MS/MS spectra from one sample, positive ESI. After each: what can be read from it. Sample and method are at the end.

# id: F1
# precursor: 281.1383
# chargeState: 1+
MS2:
m=135.0804 h=0.700 "C9H11O+"
m=107.0854 h=1.000 "C8H11+"
m=97.1011 h=0.228 "C7H13+"
m=95.0855 h=0.204 "C7H11+"
m=85.0283 h=0.195 "C4H5O2+"
m=83.0855 h=0.317 "C6H11+"
m=83.0491 h=0.188 "C5H7O+"
m=69.0699 h=0.350 "C5H9+"
m=69.0335 h=0.542 "C4H5O+"
m=57.0701 h=0.193 "C4H9+"
Assignment: The ion is C15H21O5+. tR 2.0 min.
Candidates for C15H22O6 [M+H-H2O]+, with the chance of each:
  Cc1ccc(C2OC(CO)C(O)C(C(O)CO)O2)cc1C (0.20)
  Cc1ccc(C2OCC(O)C(C(O)C(O)CO)O2)c(C)c1 (0.05)
  OCC(O)C1OC2(C=C3CCCC3=CC2)OC(CO)C1O (0.03)
  other (0.72)

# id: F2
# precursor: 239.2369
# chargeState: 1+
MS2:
m=109.1011 h=0.138 "C8H13+"
m=95.0854 h=0.460 "C7H11+"
m=85.1011 h=0.225 "C6H13+"
m=83.0855 h=0.187 "C6H11+"
m=81.0698 h=0.315 "C6H9+"
m=71.0855 h=0.584 "C5H11+"
m=69.0699 h=0.189 "C5H9+"
m=67.0543 h=0.286 "C5H7+"
m=57.0701 h=1.000 "C4H9+"
m=55.0545 h=0.152 "C4H7+"
Assignment: The ion is C16H31O+. Class: Fatty Acyls. tR 2.0 min.

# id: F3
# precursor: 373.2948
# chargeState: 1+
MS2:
m=109.1011 h=0.528 "C8H13+"
m=97.1011 h=0.496 "C7H13+"
m=95.0855 h=1.000 "C7H11+"
m=85.1011 h=0.727 "C6H13+"
m=83.0854 h=0.632 "C6H11+"
m=81.0698 h=0.827 "C6H9+"
m=71.0855 h=0.834 "C5H11+"
m=69.0699 h=0.670 "C5H9+"
m=67.0543 h=0.420 "C5H7+"
m=57.0701 h=0.831 "C4H9+"
Assignment: C21H41O5+; most likely C21H40O5 as [M+H]+. No structure assigned. tR 2.0 min.

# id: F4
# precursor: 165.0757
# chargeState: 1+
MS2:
m=129.0545 h=0.113 "C6H9O3+"
m=111.0440 h=0.194 "C6H7O2+"
m=103.0389 h=0.157 "C4H7O3+"
m=95.0854 h=0.107
m=85.0283 h=0.410 "C4H5O2+"
m=83.0490 h=0.420 "C5H7O+"
m=69.0335 h=1.000 "C4H5O+"
m=61.0286 h=0.108 "C2H5O2+"
m=57.0337 h=0.131 "C3H5O+"
m=55.0544 h=0.114 "C4H7+"
Assignment: The ion is C6H13O5+. Class: Organooxygen compounds. tR 2.0 min.
Candidates, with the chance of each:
  Mannitol, OCC(O)C(O)C(O)C(O)CO as [M+H-H2O]+ (0.30)
  1,5-anhydro-glucitol, OCC1OCC(O)C(O)C1O as [M+H]+ (0.08)
  2-(hydroxymethyl)pentane-1,2,3,4,5-pentol, OCC(O)C(O)C(O)(CO)CO as [M+H-H2O]+ (0.04)
  OCC(O)C(O)C(O)CC(O)O as [M+H-H2O]+ (in silico) (0.03)
  other (0.55)

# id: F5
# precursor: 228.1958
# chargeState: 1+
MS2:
m=133.1012 h=0.102 "C10H13+"
m=109.1011 h=0.513 "C8H13+"
m=97.1011 h=0.163 "C7H13+"
m=96.0887 h=0.168
m=95.0854 h=1.000 "C7H11+"
m=83.0854 h=0.378 "C6H11+"
m=81.0698 h=0.491 "C6H9+"
m=69.0699 h=0.219 "C5H9+"
m=67.0543 h=0.411 "C5H7+"
m=55.0545 h=0.253 "C4H7+"
Assignment: The ion is C13H26NO2+. tR 2.0 min.

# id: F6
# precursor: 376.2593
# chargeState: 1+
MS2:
m=376.2590 h=1.000 "precursor"
m=302.1859 h=0.754 "C17H24N3O2+"
m=293.1845 h=0.323
m=292.2017 h=0.380 "C16H26N3O2+"
m=275.1750 h=0.160 "C16H23N2O2+"
m=218.1286 h=0.103 "C12H16N3O+"
m=209.1283 h=0.317 "C11H17N2O2+"
m=95.0854 h=0.079 "C7H11+"
m=71.0855 h=0.097 "C5H11+"
m=57.0701 h=0.617 "C4H9+"
Assignment: The ion is C21H34N3O3+. Class: Benzene and substituted derivatives. tR 2.0 min.

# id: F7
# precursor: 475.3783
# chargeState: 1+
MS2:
m=341.3048 h=0.077 "C21H41O3+"
m=163.1115 h=0.153 "C11H15O+"
m=149.0597 h=0.221 "C9H9O2+"
m=107.0490 h=1.000 "C7H7O+"
m=95.0854 h=0.105 "C7H11+"
m=85.1011 h=0.177 "C6H13+"
m=81.0698 h=0.074 "C6H9+"
m=71.0855 h=0.282 "C5H11+"
m=57.0701 h=0.417 "C4H9+"
m=57.0337 h=0.070 "C3H5O+"
Assignment: Ion formula probably C30H51O4+. tR 2.0 min.

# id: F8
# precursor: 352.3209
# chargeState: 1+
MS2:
m=296.0915 h=0.502
m=268.0966 h=0.740
m=250.0860 h=0.364
m=109.1011 h=0.423 "C8H13+"
m=95.0854 h=0.988 "C7H11+"
m=83.0854 h=0.352 "C6H11+"
m=81.0698 h=1.000 "C6H9+"
m=69.0699 h=0.446 "C5H9+"
m=67.0543 h=0.623 "C5H7+"
m=57.0701 h=0.327 "C4H9+"
Assignment: The ion is C22H42NO2+. tR 2.0 min.

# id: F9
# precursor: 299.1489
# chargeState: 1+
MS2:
m=135.0803 h=0.660 "C9H11O+"
m=129.0545 h=0.168 "C6H9O3+"
m=111.0439 h=0.224 "C6H7O2+"
m=107.0854 h=0.926 "C8H11+"
m=103.0388 h=0.109 "C4H7O3+"
m=85.0284 h=0.322 "C4H5O2+"
m=83.0491 h=0.361 "C5H7O+"
m=69.0335 h=1.000 "C4H5O+"
m=61.0286 h=0.090 "C2H5O2+"
m=57.0337 h=0.120 "C3H5O+"
Assignment: C15H23O6+; most likely C15H22O6 as [M+H]+. No structure assigned. tR 2.0 min.
Candidates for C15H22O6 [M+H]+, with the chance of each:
  Cc1ccc(C2OCC(O)C(C(O)C(O)CO)O2)cc1C (0.14)
  Cc1ccc(C2OC(CO)C(O)C(C(O)CO)O2)cc1C (0.11)
  Cc1ccc(C2OCC(O)C(C(O)C(O)CO)O2)c(C)c1 (0.05)
  other (0.70)

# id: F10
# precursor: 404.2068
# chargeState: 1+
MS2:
m=175.0155 h=0.077
m=121.0646 h=0.502 "C8H9O+"
m=105.0698 h=1.000 "C8H9+"
m=95.0855 h=0.080 "C7H11+"
m=93.0697 h=0.155 "C7H9+"
m=83.0490 h=0.172 "C5H7O+"
m=71.0856 h=0.092 "C5H11+"
m=71.0492 h=0.110 "C4H7O+"
m=69.0335 h=0.244 "C4H5O+"
m=57.0701 h=0.126 "C4H9+"
Assignment: C22H30NO6+; most likely C22H26O6 as [M+NH4]+. No structure assigned. tR 2.1 min.
Candidates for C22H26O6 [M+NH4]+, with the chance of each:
  Cc1ccc(C2OC3COC(c4ccc(C)cc4)OC3C(C(O)CO)O2)cc1 (0.47)
  Cc1ccc(C2OCC(C(O)C(O)C3COC(c4ccc(C)cc4)O3)O2)cc1 (0.09)
  Cc1ccccc1C1OC2COC(c3ccccc3C)OC2C(C(O)CO)O1 (0.04)
  Cc1ccc(C2OCC(C3OC(c4ccc(C)cc4)OC3C(O)CO)O2)cc1 (0.03)
  other (0.37)

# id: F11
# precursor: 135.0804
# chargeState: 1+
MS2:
m=135.0804 h=0.105 "precursor"
m=109.0647 h=0.041 "C7H9O+"
m=108.0885 h=0.071
m=107.0854 h=1.000 "C8H11+"
m=105.0697 h=0.137 "C8H9+"
m=91.0541 h=0.136 "C7H7+"
m=79.0542 h=0.061 "C6H7+"
Assignment: The ion is C9H11O+. Class: Benzene and substituted derivatives. tR 2.0 min.

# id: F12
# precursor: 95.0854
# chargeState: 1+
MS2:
m=95.0854 h=1.000 "precursor"
m=93.0699 h=0.142
m=67.0543 h=0.832 "C5H7+"
m=55.0545 h=0.246 "C4H7+"
Assignment: The ion is C7H11+. tR 2.0 min.

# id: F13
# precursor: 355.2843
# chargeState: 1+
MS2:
m=109.1011 h=0.438 "C8H13+"
m=97.1011 h=0.440 "C7H13+"
m=95.0854 h=1.000 "C7H11+"
m=85.1011 h=0.670 "C6H13+"
m=83.0854 h=0.557 "C6H11+"
m=81.0698 h=0.843 "C6H9+"
m=71.0855 h=0.804 "C5H11+"
m=69.0699 h=0.606 "C5H9+"
m=67.0543 h=0.470 "C5H7+"
m=57.0701 h=0.733 "C4H9+"
Assignment: The ion is C21H39O4+. tR 2.0 min.

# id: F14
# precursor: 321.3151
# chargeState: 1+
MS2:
m=109.1011 h=0.403 "C8H13+"
m=97.1011 h=0.608 "C7H13+"
m=95.0854 h=0.670 "C7H11+"
m=83.0854 h=0.789 "C6H11+"
m=81.0698 h=0.632 "C6H9+"
m=71.0855 h=0.227 "C5H11+"
m=69.0699 h=1.000 "C5H9+"
m=67.0543 h=0.373 "C5H7+"
m=57.0701 h=0.350 "C4H9+"
m=55.0545 h=0.415 "C4H7+"
Assignment: The ion is C22H41O+. Class: Fatty Acyls. tR 2.0 min.

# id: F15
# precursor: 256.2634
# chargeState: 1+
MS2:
m=256.2631 h=1.000 "precursor"
m=116.1070 h=0.059 "C6H14NO+"
m=102.0912 h=0.182 "C5H12NO+"
m=95.0854 h=0.058 "C7H11+"
m=88.0756 h=0.298 "C4H10NO+"
m=83.0854 h=0.055 "C6H11+"
m=74.0600 h=0.077 "C3H8NO+"
m=71.0855 h=0.081 "C5H11+"
m=69.0699 h=0.071 "C5H9+"
m=57.0701 h=0.165 "C4H9+"
Assignment: Neutral formula C16H33NO ([M+H]+); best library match Palmitamide, SMILES C(CCCCCCCCCCCC)CCC(N)=O. In shorthand, FA 16:0 amide. Branching and double-bond position are not determined by this spectrum. Class: Lipids and lipid-like molecules / Fatty Acyls. tR 2.0 min.

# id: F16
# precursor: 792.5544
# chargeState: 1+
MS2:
m=105.0698 h=0.490 "C8H9+"
m=95.0854 h=0.892 "C7H11+"
m=93.0698 h=0.654 "C7H9+"
m=91.0541 h=1.000 "C7H7+"
m=85.1011 h=0.562 "C6H13+"
m=81.0698 h=0.854 "C6H9+"
m=79.0542 h=0.785 "C6H7+"
m=71.0855 h=0.886 "C5H11+"
m=67.0543 h=0.941 "C5H7+"
m=57.0701 h=0.994 "C4H9+"
Assignment: The ion is C45H79NO8P+. Class: Glycerophospholipids. tR 2.1 min.

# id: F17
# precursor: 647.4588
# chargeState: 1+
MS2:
m=441.2912 h=0.213
m=385.2281 h=0.113
m=347.1767 h=0.683 "C20H28O3P+"
m=291.1141 h=0.952 "C16H20O3P+"
m=264.2682 h=0.163
m=262.2528 h=0.162
m=235.0517 h=0.467 "C12H12O3P+"
m=189.1635 h=0.121 "C14H21+"
m=147.1167 h=0.961 "C11H15+"
m=57.0701 h=1.000 "C4H9+"
Assignment: C42H64O3P+; most likely C42H63O3P as [M+H]+. No structure assigned. Class: Benzene and substituted derivatives. tR 2.1 min.
Candidates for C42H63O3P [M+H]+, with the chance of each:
  Irgafos 168, CC(C)(C)c1ccc(OP(Oc2ccc(C(C)(C)C)cc2C(C)(C)C)Oc2ccc(C(C)(C)C)cc2C(C)(C)C)c(C(C)(C)C)c1 (0.30)
  tris(3,5-ditert-butylphenyl) phosphite, CC(C)(C)c1cc(OP(Oc2cc(C(C)(C)C)cc(C(C)(C)C)c2)Oc2cc(C(C)(C)C)cc(C(C)(C)C)c2)cc(C(C)(C)C)c1 (0.07)
  other (0.63)

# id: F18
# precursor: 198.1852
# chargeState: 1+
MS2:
m=198.1851 h=0.336 "precursor"
m=163.1480 h=0.366 "C12H19+"
m=107.0854 h=0.352 "C8H11+"
m=100.0756 h=0.373 "C5H10NO+"
m=97.1011 h=0.618 "C7H13+"
m=83.0854 h=1.000 "C6H11+"
m=81.0698 h=0.356 "C6H9+"
m=69.0699 h=0.600 "C5H9+"
m=57.0701 h=0.348 "C4H9+"
m=55.0545 h=0.453 "C4H7+"
Assignment: The ion is C12H24NO+. Class: Fatty Acyls. tR 2.0 min.
Candidates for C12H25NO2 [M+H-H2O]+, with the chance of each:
  3-hydroxydodecanamide, CCCCCCCCCC(O)CC(N)=O (0.07)
  CCCCCCC(O)CCCCC(N)=O (in silico) (0.03)
  other (0.90)

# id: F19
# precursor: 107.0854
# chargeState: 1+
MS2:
m=107.0854 h=0.789 "precursor"
m=105.0697 h=0.412
m=91.0541 h=1.000 "C7H7+"
m=79.0541 h=0.369 "C6H7+"
m=67.0541 h=0.056 "C5H7+"
m=65.0388 h=0.123 "C5H5+"
m=53.0388 h=0.085 "C4H5+"
Assignment: The ion is C8H11+. tR 2.0 min.

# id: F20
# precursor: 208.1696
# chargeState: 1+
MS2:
m=173.1324 h=0.575 "C13H17+"
m=149.1324 h=0.241 "C11H17+"
m=131.0854 h=0.333 "C10H11+"
m=109.1011 h=0.177 "C8H13+"
m=107.0854 h=0.495 "C8H11+"
m=95.0854 h=0.860 "C7H11+"
m=93.0698 h=0.383 "C7H9+"
m=81.0698 h=1.000 "C6H9+"
m=79.0541 h=0.252 "C6H7+"
m=67.0543 h=0.544 "C5H7+"
Assignment: The ion is C13H22NO+. tR 2.0 min.

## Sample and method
Organism: Mus musculus
Preparation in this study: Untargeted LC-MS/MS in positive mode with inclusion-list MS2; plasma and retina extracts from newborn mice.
Method: positive mode LC-MS/MS
Material: retina
Title: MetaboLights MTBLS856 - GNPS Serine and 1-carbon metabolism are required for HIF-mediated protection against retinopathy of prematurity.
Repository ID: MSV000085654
